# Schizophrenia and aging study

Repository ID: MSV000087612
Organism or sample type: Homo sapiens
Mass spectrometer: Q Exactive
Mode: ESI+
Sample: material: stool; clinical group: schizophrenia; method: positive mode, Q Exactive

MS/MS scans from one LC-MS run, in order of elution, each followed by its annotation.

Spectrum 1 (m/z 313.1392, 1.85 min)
[70.0654,9] (C4H8N+)
[84.0808,8] (C5H10N+)
[101.0600,6] (C5H9O2+)
[126.0913,7] (C7H12NO+)
[149.0597,7] (C9H9O2+)
[162.0912,11] (C10H12NO+)
[180.1019,11] (C10H14NO2+)
[189.1023,6] (C11H13N2O+)
[190.0862,8] (C11H12NO2+)
[192.1020,24] (C11H14NO2+)
[196.0970,8] (C10H14NO3+)
[199.0867,7] (C12H11N2O+)
[208.0969,51] (C11H14NO3+)
[209.1010,8]
[210.1125,7] (C11H16NO3+)
[217.0972,19] (C12H13N2O2+ (C2H8O4 lost))
[218.0811,29] (C12H12NO3+ (C2H9NO3 lost))
[232.0968,8] (C13H14NO3+ (CH7NO3 lost))
[235.1073,26] (C12H15N2O3+ (C2H6O3 lost))
[236.0916,100] (C12H14NO4+ (C2H7NO2 lost))
[237.0954,13]
[250.1073,22] (C13H16NO4+ (CH5NO2 lost))
[253.1181,11] (C12H17N2O4+ (C2H4O2 lost))
[260.0916,65] (C14H14NO4+ (2 H2O + NH3 lost))
[261.0949,14]
[278.1021,58] (C14H16NO5+ (H2O + NH3 lost))
[279.1060,8]
[296.1129,11] (C14H18NO6+ (NH3 lost))
Assignment: C14H21N2O6+; most likely C14H20N2O6 as [M+H]+. No structure assigned.

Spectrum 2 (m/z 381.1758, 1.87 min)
[70.0654,5]
[71.0494,7] (C4H7O+)
[75.0442,6] (C3H7O2+)
[81.0336,11] (C5H5O+)
[85.0285,12] (C4H5O2+)
[95.0491,28] (C6H7O+)
[99.0441,37] (C5H7O2+)
[101.0599,5] (C5H9O2+)
[109.0284,9] (C6H5O2+)
[110.0714,11]
[111.0441,8] (C6H7O2+)
[113.0597,7] (C6H9O2+)
[116.0706,6]
[125.0600,18] (C7H9O2+)
[127.0755,13] (C7H11O2+)
[141.0548,13] (C7H9O3+)
[155.0703,100] (C8H11O3+)
[156.0737,13]
[161.0959,4] (C11H13O+)
[173.0812,10] (C8H13O4+)
[178.1342,5]
[223.1558,6]
[263.1137,6] (C11H19O7+)
[359.1759,4]
[381.1775,29] (C16H29O10+ (precursor))
Assignment: Composition C16H29O10+; not identified further.
Structure candidates for C16H30O11 [M+H-H2O]+, most likely first: COCC1OC(OC2C(COC)OC(O)C(OC)C2O)C(OC)C(O)C1O: 0.30; COCC1OC(OC2C(COC)OC(O)C(O)C2OC)C(O)C(OC)C1O: 0.12; not listed: 0.58

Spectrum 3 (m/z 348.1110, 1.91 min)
[55.0546,2] (C4H7+)
[70.0653,4] (C4H8N+)
[72.0810,3] (C4H10N+)
[83.0493,2] (C5H7O+)
[84.0808,4] (C5H10N+)
[86.0965,3] (C5H12N+)
[91.8875,2]
[100.0756,3] (C5H10NO+)
[101.0597,11] (C5H9O2+)
[112.0756,3] (C6H10NO+)
[113.0056,18] (C5H5OS+)
[116.0705,2] (C5H10NO2+)
[118.0864,4] (C5H12NO2+)
[130.0863,3] (C6H12NO2+)
[150.0910,2] (C9H12NO+)
[154.0862,3] (C8H12NO2+)
[170.0271,4] (C7H8NO2S+)
[172.0966,4] (C8H14NO3+)
[188.0374,2] (C7H10NO3S+)
[188.0747,3] (C8H14NO2S+)
[218.1020,10] (C9H16NO5+)
[230.0483,5] (C9H12NO4S+)
[248.0587,4] (C9H14NO5S+)
[270.0792,24] (C12H16NO4S+ (C2H6O3 lost))
[288.0903,7] (C12H18NO5S+ (C2H4O2 lost))
[312.0894,3] (C14H18NO5S+ (2 H2O lost))
[330.1005,14] (C14H20NO6S+ (H2O lost))
[348.1109,100] (C14H22NO7S+ (precursor))
Assignment: Formula only (level 4): C14H21NO7S, [M+H]+.

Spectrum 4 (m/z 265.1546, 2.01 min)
[55.0547,6] (C4H7+)
[72.0810,100] (C4H10N+ from *C(N)C(C)C)
[73.0843,5]
[120.0809,12] (C8H10N+ phenylalanine immonium)
[166.0864,16] (C9H12NO2+ (C5H9NO lost))
[249.1119,8]
[265.1541,6] (C14H21N2O3+ (precursor))
Assignment: Putatively Valylphenylalanine (C14H20N2O3, [M+H]+): CC(C)C(N)C(O)=NC(Cc1ccccc1)C(=O)O

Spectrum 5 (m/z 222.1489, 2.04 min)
[81.0702,4] (C6H9+)
[86.0965,5] (C5H12N+)
[87.0441,40] (C4H7O2+)
[101.0597,4] (C5H9O2+)
[113.9638,4]
[123.0554,11]
[129.1024,4]
[136.1124,84] (C9H14N+ (C4H6O2 lost))
[137.1158,6]
[137.9646,3]
[141.9586,4]
[155.9745,9]
[156.9826,4]
[162.0911,4] (C10H12NO+ (C3H8O lost))
[176.0711,4]
[177.9566,6]
[180.1021,10] (C10H14NO2+ (C3H6 lost))
[200.9726,8]
[205.0971,3]
[206.0924,4]
[222.1489,100] (C13H20NO2+ (precursor))
Assignment: Composition C13H20NO2+; not identified further.

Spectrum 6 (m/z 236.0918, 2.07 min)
[55.0547,19] (C4H7+)
[70.0654,16] (C4H8N+)
[84.0808,33] (C5H10N+)
[86.0965,63]
[90.9766,14]
[97.0647,20] (C6H9O+)
[101.0597,29] (C5H9O2+)
[107.0854,12] (C8H11+)
[108.0445,18] (C6H6NO+)
[120.0810,11] (C8H10N+)
[125.0239,14] (C6H5O3+)
[129.1026,11]
[132.1022,10]
[135.0805,13] (C9H11O+)
[144.0445,100] (C9H6NO+ (C3H8O3 lost))
[146.0964,14] (C10H12N+ (C2H2O4 lost))
[150.0914,10] (C9H12NO+ (C3H2O3 lost))
[164.1069,17] (C10H14NO+ (C2O3 lost))
[183.1382,48]
[190.0867,14] (C11H12NO2+ (CH2O2 lost))
[192.1021,81] (C11H14NO2+ (CO2 lost))
[201.1125,12]
[208.0970,66] (C11H14NO3+ (CO lost))
[213.9232,11]
[218.0447,12]
[218.0818,42] (C12H12NO3+ (H2O lost))
[219.1011,11]
[236.0920,24] (C12H14NO4+ (precursor))
Assignment: Composition C12H14NO4+; not identified further.

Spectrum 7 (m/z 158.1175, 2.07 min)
[55.0547,6] (C4H7+)
[55.9348,2]
[69.0701,17] (C5H9+ (C3H7NO2 lost))
[70.0653,2] (C4H8N+ (C4H8O2 lost))
[95.0855,2] (C7H11+ (CH5NO2 lost))
[97.0076,3]
[97.0648,39] (C6H9O+ (C2H7NO lost))
[97.1012,10] (C7H13+ (CH3NO2 lost))
[98.0681,3]
[106.9920,6]
[112.1121,2] (C7H14N+ (CH2O2 lost))
[113.9638,5]
[125.0026,6]
[128.9509,3]
[131.9745,2]
[140.1072,3] (C8H14NO+ (H2O lost))
[158.1175,100] (C8H16NO2+ (precursor))
Assignment: Composition C8H16NO2+; not identified further.

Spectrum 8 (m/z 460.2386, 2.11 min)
[70.0655,7]
[72.0810,4]
[73.0651,4] (C4H9O+)
[75.0443,4] (C3H7O2+)
[81.0336,14] (C5H5O+)
[84.0810,6]
[85.0284,28] (C4H5O2+)
[86.0965,15]
[87.0442,5] (C4H7O2+)
[95.0491,17] (C6H7O+)
[97.0285,14] (C5H5O2+)
[99.0441,32] (C5H7O2+)
[101.0599,7] (C5H9O2+)
[109.0285,11] (C6H5O2+)
[111.0441,16] (C6H7O2+)
[113.0600,6] (C6H9O2+)
[116.0709,5]
[125.0599,16] (C7H9O2+)
[127.0393,7] (C6H7O3+)
[127.0756,5] (C7H11O2+)
[129.1024,5]
[141.0549,14] (C7H9O3+)
[143.0705,8] (C7H11O3+)
[155.0703,100] (C8H11O3+)
[156.0732,9]
[158.1178,5] (C8H16NO2+)
[173.0809,21] (C8H13O4+)
[205.1074,7] (C9H17O5+)
Assignment: C18H38NO12+; most likely C18H34O12 as [M+NH4]+. No structure assigned.

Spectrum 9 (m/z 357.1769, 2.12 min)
[55.0547,1] (C4H7+)
[70.0653,3] (C4H8N+)
[72.0810,2] (C4H10N+)
[84.0444,1] (C4H6NO+)
[84.0808,4] (C5H10N+)
[85.0284,1] (C4H5O2+)
[86.0964,8] (C5H12N+)
[87.0441,2] (C4H7O2+)
[89.0598,2] (C4H9O2+)
[100.0758,1] (C5H10NO+)
[101.0598,3] (C5H9O2+)
[102.0549,6] (C4H8NO2+)
[116.0707,7] (C5H10NO2+)
[118.0864,2] (C5H12NO2+)
[128.0707,1] (C6H10NO2+)
[129.0548,3] (C6H9O3+)
[129.1024,1] (C6H13N2O+)
[133.0859,1] (C6H13O3+)
[158.1176,2] (C8H16NO2+)
[164.0705,1] (C9H10NO2+)
[197.1288,2] (C10H17N2O2+)
[215.1395,2] (C10H19N2O3+)
[229.1181,2] (C10H17N2O4+)
[279.1451,1] (C13H19N4O3+ (C2H6O3 lost))
[297.1555,22] (C13H21N4O4+ (C2H4O2 lost))
[298.1594,4]
[339.1668,4] (C15H23N4O5+ (H2O lost))
[357.1767,100] (C15H25N4O6+ (precursor))
Assignment: C15H25N4O6+; most likely C15H24N4O6 as [M+H]+. No structure assigned.

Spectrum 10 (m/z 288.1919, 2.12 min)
[72.0810,31] (C4H10N+)
[86.0964,37] (C5H12N+)
[129.1024,100] (C6H13N2O+)
[130.1058,7]
[132.1021,15] (C6H14NO2+)
[143.1180,24] (C7H15N2O+)
[157.0971,21]
[171.1127,7]
Assignment: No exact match. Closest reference: ValylIsoleucine, CCC(C)C(NC(=O)C(N)C(C)C)C(=O)O ([M+H]+ 231.1703), shifted by +57.0215 (+C2H3NO). Ion C13H26N3O4+, neutral C13H25N3O4. Treat the relationship as a lead only.

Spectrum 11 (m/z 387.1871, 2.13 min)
[72.0811,1] (C4H10N+)
[84.0808,1] (C5H10N+)
[86.0964,1] (C5H12N+)
[100.0756,1] (C5H10NO+)
[101.0597,3] (C5H9O2+)
[132.0657,3] (C5H10NO3+)
[158.1175,1] (C8H16NO2+)
[259.1285,3] (C11H19N2O5+)
[279.1450,2]
[297.1555,21] (C13H21N4O4+ (C3H6O3 lost))
[298.1593,3]
[339.1660,1] (C15H23N4O5+ (CH4O2 lost))
[369.1765,3] (C16H25N4O6+ (H2O lost))
[387.1871,100] (C16H27N4O7+ (precursor))
Assignment: Best ion formula, uncertain: C16H27N4O7+.

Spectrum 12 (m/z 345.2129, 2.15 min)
[70.0654,22] (C4H8N+)
[72.0810,83] (C4H10N+)
[84.0809,21] (C5H10N+)
[86.0964,100] (C5H12N+)
[88.0393,9] (C3H6NO2+)
[89.0597,11] (C4H9O2+)
[116.0709,22] (C5H10NO2+)
[127.0868,12] (C6H11N2O+)
[130.0865,9] (C6H12NO2+)
[132.1021,19] (C6H14NO2+)
[141.1023,13] (C7H13N2O+)
[142.0862,9] (C7H12NO2+)
[153.0545,19] (C8H9O3+)
[155.1180,11] (C8H15N2O+)
[158.1175,12] (C8H16NO2+)
[169.0971,11] (C8H13N2O2+)
[183.1131,9] (C9H15N2O2+)
[185.0810,52] (C9H13O4+)
[186.1240,53] (C8H16N3O2+)
[187.1079,90] (C8H15N2O3+)
[200.1398,29] (C9H18N3O2+)
[201.1236,58] (C9H17N2O3+)
[204.0633,9]
[214.1188,18] (C9H16N3O3+)
[215.1025,17] (C9H15N2O4+)
[228.1343,10] (C10H18N3O3+)
[229.1185,11] (C10H17N2O4+)
[298.1634,32] (C13H22N4O4+•)
Assignment: C15H29N4O5+; most likely C15H28N4O5 as [M+H]+. No structure assigned.
